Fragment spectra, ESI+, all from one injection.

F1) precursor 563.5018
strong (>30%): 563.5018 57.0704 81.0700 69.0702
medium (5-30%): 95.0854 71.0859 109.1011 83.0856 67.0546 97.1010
Likely formula C36H68O5 ([M+H-H2O]+, ion C36H67O4+). Class: Glycerolipids. RT = 987 s.
Peak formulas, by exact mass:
57.0704 C4H9+
67.0546 C5H7+
69.0702 C5H9+
71.0859 C5H11+
81.0700 C6H9+
83.0856 C6H11+
95.0854 C7H11+
97.1010 C7H13+
109.1011 C8H13+
563.5018 C36H67O4+ precursor

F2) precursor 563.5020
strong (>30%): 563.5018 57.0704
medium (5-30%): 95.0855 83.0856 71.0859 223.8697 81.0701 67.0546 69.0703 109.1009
Likely formula C36H68O5 ([M+H-H2O]+, ion C36H67O4+). Class: Glycerolipids. RT = 990 s.
Peak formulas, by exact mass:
57.0704 C4H9+
67.0546 C5H7+
69.0703 C5H9+
71.0859 C5H11+
81.0701 C6H9+
83.0856 C6H11+
95.0855 C7H11+
109.1009 C8H13+
563.5018 C36H67O4+ precursor

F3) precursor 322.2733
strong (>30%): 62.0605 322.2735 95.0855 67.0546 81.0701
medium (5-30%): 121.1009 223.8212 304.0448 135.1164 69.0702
Level 3: NAE 18:3 | C20H35NO2 | [M+H]+. RT = 993 s.
Peak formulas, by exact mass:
62.0605 C2H8NO+
67.0546 C5H7+
69.0702 C5H9+
81.0701 C6H9+
95.0855 C7H11+
121.1009 C9H13+
135.1164 C10H15+
322.2735 C20H36NO2+ precursor

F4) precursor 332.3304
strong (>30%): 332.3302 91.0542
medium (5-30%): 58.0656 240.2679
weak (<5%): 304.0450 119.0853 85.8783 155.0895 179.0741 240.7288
[M]+ of C23H42N: Benzyl-dimethyl-tetradecylammonium, CCCCCCCCCCCCCC[N+](C)(C)Cc1ccccc1, or an isomer much like it. Class: Benzene and substituted derivatives. RT = 994 s.
Peak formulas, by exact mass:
58.0656 C3H8N+
91.0542 C7H7+
119.0853 C9H11+
240.2679 C16H34N+ (C7H8 lost)
332.3302 C23H42N+ precursor
Chance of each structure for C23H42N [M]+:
Benzyl-dimethyl-tetradecylammonium, CCCCCCCCCCCCCC[N+](C)(C)Cc1ccccc1 (0.94)
none of these (0.06)

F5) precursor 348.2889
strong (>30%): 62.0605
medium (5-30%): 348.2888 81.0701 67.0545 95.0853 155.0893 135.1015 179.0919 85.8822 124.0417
N-acylethanolamine; NAE 20:4; C22H37NO2; [M+H]+. Double-bond position and branching are not determined. RT = 994 s.
Peak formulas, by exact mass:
62.0605 C2H8NO+
67.0545 C5H7+
81.0701 C6H9+
95.0853 C7H11+
348.2888 C22H38NO2+ precursor

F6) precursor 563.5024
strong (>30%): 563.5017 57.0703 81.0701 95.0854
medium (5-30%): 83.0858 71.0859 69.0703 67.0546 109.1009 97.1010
Likely formula C36H68O5 ([M+H-H2O]+, ion C36H67O4+). Class: Glycerolipids. RT = 995 s.
Peak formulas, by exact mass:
57.0703 C4H9+
67.0546 C5H7+
69.0703 C5H9+
71.0859 C5H11+
81.0701 C6H9+
83.0858 C6H11+
95.0854 C7H11+
97.1010 C7H13+
109.1009 C8H13+
563.5017 C36H67O4+ precursor

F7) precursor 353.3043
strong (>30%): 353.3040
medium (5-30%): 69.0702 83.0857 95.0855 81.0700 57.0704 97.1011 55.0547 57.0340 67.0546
The ion is C22H41O3+. Class: Glycerolipids. RT = 999 s.
Peak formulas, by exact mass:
55.0547 C4H7+
57.0340 C3H5O+
57.0704 C4H9+
67.0546 C5H7+
69.0702 C5H9+
81.0700 C6H9+
83.0857 C6H11+
95.0855 C7H11+
97.1011 C7H13+
353.3040 C22H41O3+ precursor

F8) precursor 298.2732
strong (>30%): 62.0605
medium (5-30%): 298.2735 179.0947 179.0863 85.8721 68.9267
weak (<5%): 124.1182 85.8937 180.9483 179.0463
Level 3: NAE 16:1 | C18H35NO2 | [M+H]+. Double-bond position and branching are not determined. RT = 1001 s.
Peak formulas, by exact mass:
62.0605 C2H8NO+
298.2735 C18H36NO2+ precursor

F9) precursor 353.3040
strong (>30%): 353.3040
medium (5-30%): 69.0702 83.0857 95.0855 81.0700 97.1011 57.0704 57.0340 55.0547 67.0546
The ion is C22H41O3+. Class: Glycerolipids. RT = 1002 s.
Peak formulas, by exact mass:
55.0547 C4H7+
57.0340 C3H5O+
57.0704 C4H9+
67.0546 C5H7+
69.0702 C5H9+
81.0700 C6H9+
83.0857 C6H11+
95.0855 C7H11+
97.1011 C7H13+
353.3040 C22H41O3+ precursor

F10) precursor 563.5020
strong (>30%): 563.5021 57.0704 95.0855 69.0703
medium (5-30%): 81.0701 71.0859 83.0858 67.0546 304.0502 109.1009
Likely formula C36H68O5 ([M+H-H2O]+, ion C36H67O4+). RT = 1003 s.
Peak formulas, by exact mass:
57.0704 C4H9+
67.0546 C5H7+
69.0703 C5H9+
71.0859 C5H11+
81.0701 C6H9+
83.0858 C6H11+
95.0855 C7H11+
109.1009 C8H13+
563.5021 C36H67O4+ precursor

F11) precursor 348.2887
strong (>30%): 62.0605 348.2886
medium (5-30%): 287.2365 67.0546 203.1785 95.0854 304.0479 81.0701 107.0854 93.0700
[M+H]+ of NAE 20:4, C22H37NO2 (rule-based lipid annotation). RT = 1004 s.
Peak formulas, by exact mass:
62.0605 C2H8NO+
67.0546 C5H7+
81.0701 C6H9+
93.0700 C7H9+
95.0854 C7H11+
107.0854 C8H11+
203.1785 C15H23+
287.2365 C20H31O+ (C2H7NO lost)
348.2886 C22H38NO2+ precursor

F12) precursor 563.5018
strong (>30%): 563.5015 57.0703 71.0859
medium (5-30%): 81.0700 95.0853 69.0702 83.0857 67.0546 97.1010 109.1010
Likely formula C36H68O5 ([M+H-H2O]+, ion C36H67O4+). RT = 1006 s.
Peak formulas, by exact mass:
57.0703 C4H9+
67.0546 C5H7+
69.0702 C5H9+
71.0859 C5H11+
81.0700 C6H9+
83.0857 C6H11+
95.0853 C7H11+
97.1010 C7H13+
109.1010 C8H13+
563.5015 C36H67O4+ precursor

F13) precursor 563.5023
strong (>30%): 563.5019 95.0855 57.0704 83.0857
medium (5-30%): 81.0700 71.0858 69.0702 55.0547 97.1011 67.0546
Likely formula C36H68O5 ([M+H-H2O]+, ion C36H67O4+). Class: Glycerolipids. RT = 1011 s.
Peak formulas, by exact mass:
55.0547 C4H7+
57.0704 C4H9+
67.0546 C5H7+
69.0702 C5H9+
71.0858 C5H11+
81.0700 C6H9+
83.0857 C6H11+
95.0855 C7H11+
97.1011 C7H13+
563.5019 C36H67O4+ precursor

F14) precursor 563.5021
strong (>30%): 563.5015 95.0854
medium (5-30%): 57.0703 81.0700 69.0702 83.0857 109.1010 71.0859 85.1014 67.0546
Likely formula C36H68O5 ([M+H-H2O]+, ion C36H67O4+). Class: Glycerolipids. RT = 1013 s.
Peak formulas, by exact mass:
57.0703 C4H9+
67.0546 C5H7+
69.0702 C5H9+
71.0859 C5H11+
81.0700 C6H9+
83.0857 C6H11+
85.1014 C6H13+
95.0854 C7H11+
109.1010 C8H13+
563.5015 C36H67O4+ precursor

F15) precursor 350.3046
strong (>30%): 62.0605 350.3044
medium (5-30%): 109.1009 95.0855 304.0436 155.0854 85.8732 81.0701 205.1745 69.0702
N-acylethanolamine; NAE 20:3; C22H39NO2; [M+H]+. RT = 1015 s.
Peak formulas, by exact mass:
62.0605 C2H8NO+
69.0702 C5H9+
81.0701 C6H9+
95.0855 C7H11+
109.1009 C8H13+
155.0854 C12H11+
350.3044 C22H40NO2+ precursor

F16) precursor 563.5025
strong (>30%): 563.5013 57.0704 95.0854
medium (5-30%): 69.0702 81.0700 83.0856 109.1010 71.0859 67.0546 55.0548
Likely formula C36H68O5 ([M+H-H2O]+, ion C36H67O4+). Class: Glycerolipids. RT = 1016 s.
Peak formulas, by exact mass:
55.0548 C4H7+
57.0704 C4H9+
67.0546 C5H7+
69.0702 C5H9+
71.0859 C5H11+
81.0700 C6H9+
83.0856 C6H11+
95.0854 C7H11+
109.1010 C8H13+
563.5013 C36H67O4+ precursor

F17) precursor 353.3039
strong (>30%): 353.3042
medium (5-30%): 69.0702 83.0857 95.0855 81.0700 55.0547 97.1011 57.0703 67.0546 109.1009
The ion is C22H41O3+. Class: Glycerolipids. Possibly formed in the source. RT = 1018 s.
Peak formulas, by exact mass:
55.0547 C4H7+
57.0703 C4H9+
67.0546 C5H7+
69.0702 C5H9+
81.0700 C6H9+
83.0857 C6H11+
95.0855 C7H11+
97.1011 C7H13+
109.1009 C8H13+
353.3042 C22H41O3+ precursor

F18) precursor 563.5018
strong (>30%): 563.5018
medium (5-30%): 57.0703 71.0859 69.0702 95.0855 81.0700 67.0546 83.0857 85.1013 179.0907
Likely formula C36H68O5 ([M+H-H2O]+, ion C36H67O4+). Class: Glycerolipids. RT = 1019 s.
Peak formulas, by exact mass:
57.0703 C4H9+
67.0546 C5H7+
69.0702 C5H9+
71.0859 C5H11+
81.0700 C6H9+
83.0857 C6H11+
85.1013 C6H13+
95.0855 C7H11+
563.5018 C36H67O4+ precursor

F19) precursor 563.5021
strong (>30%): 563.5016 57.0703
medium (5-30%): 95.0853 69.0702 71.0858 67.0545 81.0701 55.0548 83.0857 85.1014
Likely formula C36H68O5 ([M+H-H2O]+, ion C36H67O4+). Class: Glycerolipids. RT = 1021 s.
Peak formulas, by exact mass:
55.0548 C4H7+
57.0703 C4H9+
67.0545 C5H7+
69.0702 C5H9+
71.0858 C5H11+
81.0701 C6H9+
83.0857 C6H11+
85.1014 C6H13+
95.0853 C7H11+
563.5016 C36H67O4+ precursor

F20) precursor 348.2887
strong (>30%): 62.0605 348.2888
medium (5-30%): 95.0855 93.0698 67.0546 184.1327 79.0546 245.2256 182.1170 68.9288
[M+H]+ of NAE 20:4, C22H37NO2 (rule-based lipid annotation). RT = 1022 s.
Peak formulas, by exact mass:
62.0605 C2H8NO+
67.0546 C5H7+
79.0546 C6H7+
93.0698 C7H9+
95.0855 C7H11+
182.1170 C10H16NO2+
184.1327 C10H18NO2+
245.2256 C18H29+
348.2888 C22H38NO2+ precursor

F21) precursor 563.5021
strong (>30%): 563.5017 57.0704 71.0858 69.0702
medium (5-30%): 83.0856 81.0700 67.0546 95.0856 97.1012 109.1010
Likely formula C36H68O5 ([M+H-H2O]+, ion C36H67O4+). Class: Glycerolipids. RT = 1024 s.
Peak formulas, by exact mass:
57.0704 C4H9+
67.0546 C5H7+
69.0702 C5H9+
71.0858 C5H11+
81.0700 C6H9+
83.0856 C6H11+
95.0856 C7H11+
97.1012 C7H13+
109.1010 C8H13+
563.5017 C36H67O4+ precursor

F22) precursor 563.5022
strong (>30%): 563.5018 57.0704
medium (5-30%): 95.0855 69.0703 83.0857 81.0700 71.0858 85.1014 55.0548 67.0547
Likely formula C36H68O5 ([M+H-H2O]+, ion C36H67O4+). RT = 1026 s.
Peak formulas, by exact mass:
55.0548 C4H7+
57.0704 C4H9+
67.0547 C5H7+
69.0703 C5H9+
71.0858 C5H11+
81.0700 C6H9+
83.0857 C6H11+
85.1014 C6H13+
95.0855 C7H11+
563.5018 C36H67O4+ precursor

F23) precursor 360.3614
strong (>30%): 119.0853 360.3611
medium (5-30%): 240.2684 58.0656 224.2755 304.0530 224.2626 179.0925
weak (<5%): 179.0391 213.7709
The ion is C25H46N+. RT = 1027 s.
Peak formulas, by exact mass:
58.0656 C3H8N+
119.0853 C9H11+
240.2684 C16H34N+
360.3611 C25H46N+ precursor

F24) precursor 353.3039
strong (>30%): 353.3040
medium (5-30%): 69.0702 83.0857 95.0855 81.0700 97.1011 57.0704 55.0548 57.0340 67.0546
The ion is C22H41O3+. Class: Glycerolipids. RT = 1028 s.
Peak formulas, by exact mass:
55.0548 C4H7+
57.0340 C3H5O+
57.0704 C4H9+
67.0546 C5H7+
69.0702 C5H9+
81.0700 C6H9+
83.0857 C6H11+
95.0855 C7H11+
97.1011 C7H13+
353.3040 C22H41O3+ precursor

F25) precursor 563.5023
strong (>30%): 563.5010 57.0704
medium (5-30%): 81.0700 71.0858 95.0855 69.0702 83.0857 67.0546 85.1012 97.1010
Likely formula C36H68O5 ([M+H-H2O]+, ion C36H67O4+). Class: Glycerolipids. RT = 1029 s.
Peak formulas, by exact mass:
57.0704 C4H9+
67.0546 C5H7+
69.0702 C5H9+
71.0858 C5H11+
81.0700 C6H9+
83.0857 C6H11+
85.1012 C6H13+
95.0855 C7H11+
97.1010 C7H13+
563.5010 C36H67O4+ precursor

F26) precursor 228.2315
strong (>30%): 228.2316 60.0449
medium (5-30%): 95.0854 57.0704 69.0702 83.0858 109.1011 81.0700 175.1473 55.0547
The ion is C14H30NO+. RT = 1030 s.
Peak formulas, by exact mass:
55.0547 C4H7+
57.0704 C4H9+
60.0449 C2H6NO+
69.0702 C5H9+
81.0700 C6H9+
83.0858 C6H11+
95.0854 C7H11+
109.1011 C8H13+
228.2316 C14H30NO+ precursor

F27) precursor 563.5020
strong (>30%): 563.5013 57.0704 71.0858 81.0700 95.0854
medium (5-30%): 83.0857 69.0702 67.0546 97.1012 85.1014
Likely formula C36H68O5 ([M+H-H2O]+, ion C36H67O4+). RT = 1031 s.
Peak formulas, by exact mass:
57.0704 C4H9+
67.0546 C5H7+
69.0702 C5H9+
71.0858 C5H11+
81.0700 C6H9+
83.0857 C6H11+
85.1014 C6H13+
95.0854 C7H11+
97.1012 C7H13+
563.5013 C36H67O4+ precursor

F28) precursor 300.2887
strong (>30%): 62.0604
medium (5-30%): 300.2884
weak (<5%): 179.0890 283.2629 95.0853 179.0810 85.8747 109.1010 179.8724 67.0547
NAE 16:0, C18H37NO2, [M+H]+; N-acylethanolamine by its class-specific fragments. Branching and the place of the chain on the backbone are not determined. RT = 1032 s.
Peak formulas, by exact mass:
62.0604 C2H8NO+
95.0853 C7H11+
283.2629 C18H35O2+ (NH3 lost)
300.2884 C18H38NO2+ precursor

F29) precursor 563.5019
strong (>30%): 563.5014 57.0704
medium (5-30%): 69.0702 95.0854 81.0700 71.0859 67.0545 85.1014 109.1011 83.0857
Likely formula C36H68O5 ([M+H-H2O]+, ion C36H67O4+). RT = 1033 s.
Peak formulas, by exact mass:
57.0704 C4H9+
67.0545 C5H7+
69.0702 C5H9+
71.0859 C5H11+
81.0700 C6H9+
83.0857 C6H11+
85.1014 C6H13+
95.0854 C7H11+
109.1011 C8H13+
563.5014 C36H67O4+ precursor

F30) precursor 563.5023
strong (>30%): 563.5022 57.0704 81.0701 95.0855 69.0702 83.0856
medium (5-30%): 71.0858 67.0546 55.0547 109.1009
Likely formula C36H68O5 ([M+H-H2O]+, ion C36H67O4+). Class: Glycerolipids. RT = 1035 s.
Peak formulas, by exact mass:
55.0547 C4H7+
57.0704 C4H9+
67.0546 C5H7+
69.0702 C5H9+
71.0858 C5H11+
81.0701 C6H9+
83.0856 C6H11+
95.0855 C7H11+
109.1009 C8H13+
563.5022 C36H67O4+ precursor

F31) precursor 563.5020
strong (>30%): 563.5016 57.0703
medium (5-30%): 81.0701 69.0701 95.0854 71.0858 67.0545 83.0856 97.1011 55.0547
Likely formula C36H68O5 ([M+H-H2O]+, ion C36H67O4+). Class: Glycerolipids. RT = 1037 s.
Peak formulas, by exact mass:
55.0547 C4H7+
57.0703 C4H9+
67.0545 C5H7+
69.0701 C5H9+
71.0858 C5H11+
81.0701 C6H9+
83.0856 C6H11+
95.0854 C7H11+
97.1011 C7H13+
563.5016 C36H67O4+ precursor

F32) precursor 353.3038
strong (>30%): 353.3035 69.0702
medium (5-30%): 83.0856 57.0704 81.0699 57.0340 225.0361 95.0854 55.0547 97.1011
The ion is C22H41O3+. RT = 1038 s.
Peak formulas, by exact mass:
55.0547 C4H7+
57.0340 C3H5O+
57.0704 C4H9+
69.0702 C5H9+
81.0699 C6H9+
83.0856 C6H11+
95.0854 C7H11+
97.1011 C7H13+
353.3035 C22H41O3+ precursor

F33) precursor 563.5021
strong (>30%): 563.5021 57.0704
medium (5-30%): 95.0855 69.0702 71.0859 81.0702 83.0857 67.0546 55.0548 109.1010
Likely formula C36H68O5 ([M+H-H2O]+, ion C36H67O4+). Class: Glycerolipids. RT = 1038 s.
Peak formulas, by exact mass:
55.0548 C4H7+
57.0704 C4H9+
67.0546 C5H7+
69.0702 C5H9+
71.0859 C5H11+
81.0702 C6H9+
83.0857 C6H11+
95.0855 C7H11+
109.1010 C8H13+
563.5021 C36H67O4+ precursor

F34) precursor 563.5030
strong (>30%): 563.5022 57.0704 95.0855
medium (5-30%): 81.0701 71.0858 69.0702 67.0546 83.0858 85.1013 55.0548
Likely formula C36H68O5 ([M+H-H2O]+, ion C36H67O4+). Class: Glycerolipids. RT = 1040 s.
Peak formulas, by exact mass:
55.0548 C4H7+
57.0704 C4H9+
67.0546 C5H7+
69.0702 C5H9+
71.0858 C5H11+
81.0701 C6H9+
83.0858 C6H11+
85.1013 C6H13+
95.0855 C7H11+
563.5022 C36H67O4+ precursor

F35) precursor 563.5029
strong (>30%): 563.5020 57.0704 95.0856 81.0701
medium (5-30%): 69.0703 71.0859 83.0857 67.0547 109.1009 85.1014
Likely formula C36H68O5 ([M+H-H2O]+, ion C36H67O4+). Class: Glycerolipids. RT = 1042 s.
Peak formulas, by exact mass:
57.0704 C4H9+
67.0547 C5H7+
69.0703 C5H9+
71.0859 C5H11+
81.0701 C6H9+
83.0857 C6H11+
85.1014 C6H13+
95.0856 C7H11+
109.1009 C8H13+
563.5020 C36H67O4+ precursor

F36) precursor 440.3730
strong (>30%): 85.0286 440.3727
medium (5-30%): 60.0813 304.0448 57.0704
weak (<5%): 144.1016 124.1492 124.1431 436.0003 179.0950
The ion is C26H50NO4+. RT = 1044 s.
Peak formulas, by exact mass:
57.0704 C4H9+
60.0813 C3H10N+
85.0286 C4H5O2+
440.3727 C26H50NO4+ precursor

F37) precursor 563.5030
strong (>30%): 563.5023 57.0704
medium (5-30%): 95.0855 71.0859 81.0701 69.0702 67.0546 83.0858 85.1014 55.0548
Likely formula C36H68O5 ([M+H-H2O]+, ion C36H67O4+). Class: Glycerolipids. RT = 1045 s.
Peak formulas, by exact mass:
55.0548 C4H7+
57.0704 C4H9+
67.0546 C5H7+
69.0702 C5H9+
71.0859 C5H11+
81.0701 C6H9+
83.0858 C6H11+
85.1014 C6H13+
95.0855 C7H11+
563.5023 C36H67O4+ precursor

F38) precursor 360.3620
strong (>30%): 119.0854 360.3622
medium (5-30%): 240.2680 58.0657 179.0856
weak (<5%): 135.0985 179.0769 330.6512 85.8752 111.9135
The ion is C25H46N+. RT = 1045 s.
Peak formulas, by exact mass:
58.0657 C3H8N+
119.0854 C9H11+
240.2680 C16H34N+
360.3622 C25H46N+ precursor

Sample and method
Sample metadata: method: positive ionization, MS/MS, C18 HPLC-HRMS; run type: pooled QC
Dataset: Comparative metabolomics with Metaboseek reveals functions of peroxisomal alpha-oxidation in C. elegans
